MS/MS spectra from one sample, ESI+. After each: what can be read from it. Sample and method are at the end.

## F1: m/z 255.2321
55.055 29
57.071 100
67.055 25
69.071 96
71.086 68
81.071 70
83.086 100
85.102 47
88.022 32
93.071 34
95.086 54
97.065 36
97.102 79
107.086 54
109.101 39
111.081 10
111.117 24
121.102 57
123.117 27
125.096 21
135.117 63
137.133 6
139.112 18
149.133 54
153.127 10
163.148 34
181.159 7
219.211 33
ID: The ion is C16H31O2+. Confidence 1.00. Retention 1640 s.
Peaks:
  55.055: C4H7+
  57.071: C4H9+
  67.055: C5H7+
  69.071: C5H9+
  71.086: C5H11+
  81.071: C6H9+
  83.086: C6H11+
  85.102: C6H13+
  93.071: C7H9+
  95.086: C7H11+
  97.065: C6H9O+
  97.102: C7H13+
  107.086: C8H11+
  109.101: C8H13+
  111.081: C7H11O+
  111.117: C8H15+
  121.102: C9H13+
  123.117: C9H15+
  125.096: C8H13O+
  135.117: C10H15+
  137.133: C10H17+
  139.112: C9H15O+
  153.127: C10H17O+
  181.159: C12H21O+ (C4H10O lost)
  219.211: C16H27+ (2 H2O lost)

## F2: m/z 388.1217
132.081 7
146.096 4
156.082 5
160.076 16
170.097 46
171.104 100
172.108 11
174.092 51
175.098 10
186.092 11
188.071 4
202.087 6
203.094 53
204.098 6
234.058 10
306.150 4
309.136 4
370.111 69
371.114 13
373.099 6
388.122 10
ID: The ion is C20H22NO5S+. Another ion of the same compound would help confirm this. Confidence 0.93. Retention 1623 s.
Peaks:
  132.081: C9H10N+
  146.096: C10H12N+
  156.082: C11H10N+
  160.076: C10H10NO+
  174.092: C11H12NO+
  186.092: C12H12NO+
  188.071: C11H10NO2+
  202.087: C12H12NO2+
  203.094: C12H13NO2+•
  234.058: C12H12NO2S+
  306.150: C20H20NO2+ (H2O3S lost)
  370.111: C20H20NO4S+ (H2O lost)
  388.122: precursor

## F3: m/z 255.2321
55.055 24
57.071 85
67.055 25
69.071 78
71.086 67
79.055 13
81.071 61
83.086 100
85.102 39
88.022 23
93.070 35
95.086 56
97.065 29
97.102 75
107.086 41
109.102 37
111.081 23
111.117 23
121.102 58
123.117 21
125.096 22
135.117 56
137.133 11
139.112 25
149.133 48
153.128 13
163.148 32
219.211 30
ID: The ion is C16H31O2+. Confidence 1.00. Retention 1639 s.
Peaks:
  55.055: C4H7+
  57.071: C4H9+
  67.055: C5H7+
  69.071: C5H9+
  71.086: C5H11+
  79.055: C6H7+
  81.071: C6H9+
  83.086: C6H11+
  85.102: C6H13+
  93.070: C7H9+
  95.086: C7H11+
  97.065: C6H9O+
  97.102: C7H13+
  107.086: C8H11+
  109.102: C8H13+
  111.081: C7H11O+
  111.117: C8H15+
  121.102: C9H13+
  123.117: C9H15+
  125.096: C8H13O+
  135.117: C10H15+
  137.133: C10H17+
  139.112: C9H15O+
  153.128: C10H17O+
  219.211: C16H27+ (2 H2O lost)

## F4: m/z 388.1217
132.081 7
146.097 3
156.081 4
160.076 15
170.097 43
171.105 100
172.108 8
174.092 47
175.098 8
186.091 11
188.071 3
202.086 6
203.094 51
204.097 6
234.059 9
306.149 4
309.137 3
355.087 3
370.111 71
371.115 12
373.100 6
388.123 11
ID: The ion is C20H22NO5S+. Another ion of the same compound would help confirm this. Confidence 0.94. Retention 1624 s.
Peaks:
  132.081: C9H10N+
  160.076: C10H10NO+
  174.092: C11H12NO+
  175.098: C8H15O4+
  186.091: C12H12NO+
  203.094: C12H13NO2+•
  234.059: C12H12NO2S+
  306.149: C20H20NO2+ (H2O3S lost)
  370.111: C20H20NO4S+ (H2O lost)
  388.123: precursor

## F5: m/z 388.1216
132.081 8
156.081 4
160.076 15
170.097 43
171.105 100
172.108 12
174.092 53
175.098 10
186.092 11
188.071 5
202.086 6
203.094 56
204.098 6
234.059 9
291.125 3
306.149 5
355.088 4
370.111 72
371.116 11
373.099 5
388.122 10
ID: The ion is C20H22NO5S+. Another ion of the same compound would help confirm this. Confidence 0.94. Retention 1625 s.
Peaks:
  132.081: C9H10N+
  156.081: C11H10N+
  160.076: C10H10NO+
  174.092: C11H12NO+
  186.092: C12H12NO+
  188.071: C11H10NO2+
  203.094: C12H13NO2+•
  234.059: C12H12NO2S+
  370.111: C20H20NO4S+ (H2O lost)
  388.122: precursor

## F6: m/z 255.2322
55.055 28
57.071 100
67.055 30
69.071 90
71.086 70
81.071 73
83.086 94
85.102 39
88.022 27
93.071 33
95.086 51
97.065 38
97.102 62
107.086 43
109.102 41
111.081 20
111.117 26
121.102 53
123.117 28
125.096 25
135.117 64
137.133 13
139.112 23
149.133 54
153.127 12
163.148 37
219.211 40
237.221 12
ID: The ion is C16H31O2+. Confidence 1.00. Retention 1638 s.
Peaks:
  55.055: C4H7+
  57.071: C4H9+
  67.055: C5H7+
  69.071: C5H9+
  71.086: C5H11+
  81.071: C6H9+
  83.086: C6H11+
  85.102: C6H13+
  93.071: C7H9+
  95.086: C7H11+
  97.065: C6H9O+
  97.102: C7H13+
  107.086: C8H11+
  109.102: C8H13+
  111.081: C7H11O+
  111.117: C8H15+
  121.102: C9H13+
  123.117: C9H15+
  125.096: C8H13O+
  135.117: C10H15+
  137.133: C10H17+
  139.112: C9H15O+
  153.127: C10H17O+
  219.211: C16H27+ (2 H2O lost)

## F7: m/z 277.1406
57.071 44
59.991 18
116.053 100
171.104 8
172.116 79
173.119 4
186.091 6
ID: Ion C12H25N2OS2+, likely [M+H]+ of C12H24N2OS2; structure open. Confidence 0.93. Retention 1651 s.
Peaks:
  57.071: C4H9+
  59.991: CH2NS+
  116.053: C5H10NS+
  172.116: C9H18NS+
Chance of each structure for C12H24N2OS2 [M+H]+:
  0.10 CCCCN(CCCC)C(=S)SC(=O)N(C)C (in silico)
  0.90 none of these

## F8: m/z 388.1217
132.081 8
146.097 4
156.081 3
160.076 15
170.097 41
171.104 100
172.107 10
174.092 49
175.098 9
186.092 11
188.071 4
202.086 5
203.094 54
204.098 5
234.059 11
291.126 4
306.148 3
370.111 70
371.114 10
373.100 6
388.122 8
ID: The ion is C20H22NO5S+. Another ion of the same compound would help confirm this. Confidence 0.94. Retention 1622 s.
Peaks:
  132.081: C9H10N+
  146.097: C10H12N+
  160.076: C10H10NO+
  174.092: C11H12NO+
  175.098: C8H15O4+
  186.092: C12H12NO+
  188.071: C11H10NO2+
  202.086: C12H12NO2+
  203.094: C12H13NO2+•
  234.059: C12H12NO2S+
  370.111: C20H20NO4S+ (H2O lost)
  388.122: precursor

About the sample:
Source given for the study: environmental samples
Run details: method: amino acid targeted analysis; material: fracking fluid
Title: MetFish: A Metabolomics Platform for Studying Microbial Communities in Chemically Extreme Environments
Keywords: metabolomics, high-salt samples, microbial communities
